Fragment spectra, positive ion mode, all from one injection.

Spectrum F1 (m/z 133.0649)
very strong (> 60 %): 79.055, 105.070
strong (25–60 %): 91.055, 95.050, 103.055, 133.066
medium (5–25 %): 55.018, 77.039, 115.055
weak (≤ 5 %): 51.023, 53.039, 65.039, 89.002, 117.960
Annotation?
Likely formula C9H8O ([M+H]+, ion C9H9O+). Confidence 0.71. Retention 333 s.
Possible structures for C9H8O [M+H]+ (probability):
- 6-methyl-1-benzofuran, Cc1ccc2ccoc2c1 0.04
- 4-Methylbenzofuran, Cc1cccc2occc12 0.03
- 5-methyl-1-benzofuran, Cc1ccc2occc2c1 0.03
- not listed 0.90
Peak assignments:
- 55.018 = C3H3O+
- 77.039 = C6H5+
- 79.055 = C6H7+
- 91.055 = C7H7+
- 95.050 = C6H7O+
- 103.055 = C8H7+
- 105.070 = C8H9+
- 115.055 = C9H7+
- 133.066 = C9H9O+ precursor

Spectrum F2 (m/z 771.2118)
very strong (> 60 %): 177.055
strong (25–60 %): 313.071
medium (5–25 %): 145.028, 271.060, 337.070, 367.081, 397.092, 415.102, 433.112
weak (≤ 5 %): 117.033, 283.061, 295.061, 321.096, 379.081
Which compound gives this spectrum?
Ion formula C37H39O18+; adduct and structure open. Confidence 1.00. Retention 336 s.
Peak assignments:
- 145.028 = C9H5O2+
- 177.055 = C10H9O3+
- 271.060 = C15H11O5+
- 313.071 = C17H13O6+
- 337.070 = C19H13O6+
- 367.081 = C20H15O7+
- 397.092 = C21H17O8+
- 415.102 = C21H19O9+
- 433.112 = C21H21O10+

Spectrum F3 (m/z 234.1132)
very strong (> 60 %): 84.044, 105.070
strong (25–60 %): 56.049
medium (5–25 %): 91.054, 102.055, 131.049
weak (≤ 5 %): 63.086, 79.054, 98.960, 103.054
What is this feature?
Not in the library, but it fragments like a known compound (CC(O)C(NC(=O)CCc1ccccc1)C(=O)O) offset by -18.0106 = -H2O. 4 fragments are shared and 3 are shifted. That gives C13H16NO3+. Probably water lost: an anhydro form, or an in-source dehydration ion of the same compound; the site is not known. The link is tentative. Retention 341 s.
Peak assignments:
- 56.049 = C3H6N+
- 79.054 = C6H7+
- 84.044 = C4H6NO+
- 91.054 = C7H7+
- 102.055 = C4H8NO2+
- 103.054 = C8H7+
- 105.070 = C8H9+

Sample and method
Species: Piper
MS platform: Orbitrap ID-X
Preparation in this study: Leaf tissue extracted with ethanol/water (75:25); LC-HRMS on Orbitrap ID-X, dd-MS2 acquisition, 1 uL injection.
Extract: ethanol/water 75:25
Material: leaf
Method: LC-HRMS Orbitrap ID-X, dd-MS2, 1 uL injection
Title: Piper Plants LC-HRMS Screening
Keywords: Piper, Plants, DDA Acquisition, Alkaloids
